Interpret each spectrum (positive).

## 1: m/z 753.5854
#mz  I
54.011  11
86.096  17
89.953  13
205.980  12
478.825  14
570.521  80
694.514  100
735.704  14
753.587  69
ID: [M+Na]+ of SM 36:1;O2, C41H83N2O6P.
Peak assignments: 86.096 C5H12N+; 694.514 C38H74NNaO6P+ (C3H9N lost); 753.587 C41H83N2NaO6P+ precursor

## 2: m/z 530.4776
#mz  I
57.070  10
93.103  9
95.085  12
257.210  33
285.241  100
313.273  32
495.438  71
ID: DG 14:0_14:0, C31H60O5, [M+NH4]+; diacylglycerol by its class-specific fragments. Branching and the place of the chain on the backbone are not determined.
Peak assignments: 57.070 C4H9+; 95.085 C7H11+; 257.210 C15H29O3+; 285.241 C17H33O3+; 313.273 C19H37O3+; 495.438 C31H59O4+ (H2O + NH3 lost)

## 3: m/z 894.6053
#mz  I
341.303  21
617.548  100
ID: PI 37:2, C46H85O13P, [M+NH4]+; phosphatidylinositol by its class-specific fragments.
Peak assignments: 341.303 C21H41O3+; 617.548 C40H73O4+

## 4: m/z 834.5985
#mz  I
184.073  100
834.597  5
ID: phosphatidylcholine; PC 40:6; C48H84NO8P; [M+H]+. Only the total of carbons and double bonds is known.
Peak assignments: 184.073 C5H15NO4P+; 834.597 C48H85NO8P+ precursor

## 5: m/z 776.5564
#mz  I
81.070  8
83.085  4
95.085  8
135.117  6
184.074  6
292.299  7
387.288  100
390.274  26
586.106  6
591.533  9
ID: The ion is C45H79NO7P+. Likely class: Glycerophospholipids.
Peak assignments: 81.070 C6H9+; 83.085 C6H11+; 95.085 C7H11+; 135.117 C10H15+; 292.299 C20H38N+; 387.288 C25H39O3+; 390.274 C20H41NO4P+; 591.533 C38H71O4+ (C7H8NO3P lost)

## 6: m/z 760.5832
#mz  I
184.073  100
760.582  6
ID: C42H83NO8P+; most likely C42H82NO8P as [M+H]+. No structure assigned. Likely class: Glycerophospholipids.
Peak assignments: 184.073 C5H15NO4P+; 760.582 C42H83NO8P+ precursor

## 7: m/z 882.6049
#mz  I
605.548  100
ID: PI 36:1, C45H85O13P, [M+NH4]+; phosphatidylinositol by its class-specific fragments.
Peak assignments: 605.548 C39H73O4+

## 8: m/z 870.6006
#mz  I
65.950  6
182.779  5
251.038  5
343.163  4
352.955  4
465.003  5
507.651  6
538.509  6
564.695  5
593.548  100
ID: Not annotated.

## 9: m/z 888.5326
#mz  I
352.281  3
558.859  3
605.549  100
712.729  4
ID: Not annotated.

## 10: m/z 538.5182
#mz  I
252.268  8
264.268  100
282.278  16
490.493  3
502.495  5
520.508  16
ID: Fragments are those of a ceramide. Mass fits Cer 18:1;O2/16:0, C34H67NO3, as [M+H]+.
Peak assignments: 252.268 C17H34N+; 264.268 C18H34N+; 282.278 C18H36NO+; 502.495 C34H64NO+ (2 H2O lost); 520.508 C34H66NO2+ (H2O lost)

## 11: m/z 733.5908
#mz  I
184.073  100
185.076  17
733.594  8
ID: No confident match or formula.

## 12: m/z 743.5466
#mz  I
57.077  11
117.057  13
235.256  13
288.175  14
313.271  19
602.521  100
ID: Unassigned.

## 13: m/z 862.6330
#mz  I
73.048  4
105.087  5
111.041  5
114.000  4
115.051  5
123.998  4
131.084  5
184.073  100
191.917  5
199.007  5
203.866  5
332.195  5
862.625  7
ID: [M+H]+ of PC 42:6, C50H88NO8P (rule-based lipid annotation). Only the total of carbons and double bonds is known.
Peak assignments: 184.073 C5H15NO4P+; 862.625 C50H89NO8P+ precursor

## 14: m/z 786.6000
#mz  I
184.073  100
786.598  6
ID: The ion is C44H85NO8P+. Likely class: Glycerophospholipids.
Peak assignments: 184.073 C5H15NO4P+; 786.598 C44H85NO8P+ precursor

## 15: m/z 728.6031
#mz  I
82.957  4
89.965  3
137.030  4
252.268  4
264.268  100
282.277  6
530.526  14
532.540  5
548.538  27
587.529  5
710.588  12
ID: HexCer 18:1;O2/18:0, C42H81NO8, [M+H]+; hexosylceramide by its class-specific fragments. Double-bond positions are not determined.
Peak assignments: 252.268 C17H34N+; 264.268 C18H34N+; 530.526 C36H68NO+ (C6H14O7 lost); 548.538 C36H70NO2+ (C6H12O6 lost); 710.588 C42H80NO7+ (H2O lost)

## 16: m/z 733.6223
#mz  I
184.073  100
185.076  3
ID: C41H86N2O6P+; most likely C41H85N2O6P as [M+H]+. No structure assigned. Likely class: Sphingolipids.
Peak assignments: 184.073 C5H15NO4P+

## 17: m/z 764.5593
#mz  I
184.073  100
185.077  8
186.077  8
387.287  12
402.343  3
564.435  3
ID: [M+H]+ of PC O-36:6, C44H78NO7P (rule-based lipid annotation).
Peak assignments: 184.073 C5H15NO4P+; 387.287 C25H39O3+

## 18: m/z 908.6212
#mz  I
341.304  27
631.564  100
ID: Lipid: PI 38:2 (C47H87O13P, [M+NH4]+). Only the total of carbons and double bonds is known.
Peak assignments: 341.304 C21H41O3+; 631.564 C41H75O4+

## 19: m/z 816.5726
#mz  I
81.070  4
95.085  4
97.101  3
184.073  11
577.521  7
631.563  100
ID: Level 3: PS 38:2 | C44H82NO10P | [M+H]+. Only the total of carbons and double bonds is known.
Peak assignments: 95.085 C7H11+; 631.563 C41H75O4+ (C3H8NO6P lost)

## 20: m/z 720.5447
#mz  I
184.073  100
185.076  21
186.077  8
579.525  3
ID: Unassigned.

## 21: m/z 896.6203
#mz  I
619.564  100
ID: Lipid: PI 37:1 (C46H87O13P, [M+NH4]+). Sum composition; the individual chains are not resolved.
Peak assignments: 619.564 C40H75O4+

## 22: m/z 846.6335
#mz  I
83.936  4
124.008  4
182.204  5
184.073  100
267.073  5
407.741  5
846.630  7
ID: ether phosphatidylcholine; PC O-42:7; C50H88NO7P; [M+H]+.
Peak assignments: 184.073 C5H15NO4P+; 846.630 C50H89NO7P+ precursor

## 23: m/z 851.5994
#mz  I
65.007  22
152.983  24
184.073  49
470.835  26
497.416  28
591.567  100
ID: Not annotated.

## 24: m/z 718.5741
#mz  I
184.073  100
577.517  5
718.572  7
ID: C40H81NO7P+; most likely C40H80NO7P as [M+H]+. No structure assigned. Likely class: Glycerophospholipids.
Peak assignments: 184.073 C5H15NO4P+; 577.517 C37H69O4+ (C3H12NO3P lost); 718.572 C40H81NO7P+ precursor

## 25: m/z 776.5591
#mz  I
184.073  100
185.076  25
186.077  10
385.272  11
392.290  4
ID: The ion is C45H79NO7P+. Likely class: Glycerophospholipids.
Peak assignments: 184.073 C5H15NO4P+; 385.272 C25H37O3+

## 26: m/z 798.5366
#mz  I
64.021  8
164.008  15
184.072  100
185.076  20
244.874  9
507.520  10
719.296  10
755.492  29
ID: Unknown.

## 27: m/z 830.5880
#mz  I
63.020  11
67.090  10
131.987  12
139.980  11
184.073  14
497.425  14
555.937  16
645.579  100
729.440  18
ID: [M+H]+ of PS 39:2, C45H84NO10P (rule-based lipid annotation).
Peak assignments: 645.579 C42H77O4+ (C3H8NO6P lost)

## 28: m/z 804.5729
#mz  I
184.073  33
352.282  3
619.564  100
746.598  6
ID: Level 3: PS 37:1 | C43H82NO10P | [M+H]+. Only the total of carbons and double bonds is known.
Peak assignments: 619.564 C40H75O4+ (C3H8NO6P lost)

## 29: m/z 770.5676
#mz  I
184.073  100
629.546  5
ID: Ion formula probably C43H81NO8P+.
Peak assignments: 184.073 C5H15NO4P+; 629.546 C41H73O4+ (C2H8NO4P lost)

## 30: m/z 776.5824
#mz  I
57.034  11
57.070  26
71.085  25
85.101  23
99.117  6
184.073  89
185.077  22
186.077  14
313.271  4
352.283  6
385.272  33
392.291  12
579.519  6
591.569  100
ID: C42H83NO9P+; most likely C42H82NO9P as [M+H]+. No structure assigned. Likely class: Glycerophospholipids.
Peak assignments: 57.034 C3H5O+; 57.070 C4H9+; 71.085 C5H11+; 85.101 C6H13+; 99.117 C7H15+; 184.073 C5H15NO4P+; 352.283 C21H38NO3+; 392.291 C20H43NO4P+; 591.569 C39H75O3+ (C3H8NO6P lost)

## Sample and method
Organism or sample type: Homo sapiens
Acquired on: Thermo Q Exactive Orbitrap
Sample metadata: material: prostate cancer cells; genotype: empty vector control; extract: butanol-methanol 1:1; strain: CWR22res; condition: CWR22res_EV; chromatography: Reversed phase; Acquity CSH C18 (100 x 2.1mm, 1.7um)
Title: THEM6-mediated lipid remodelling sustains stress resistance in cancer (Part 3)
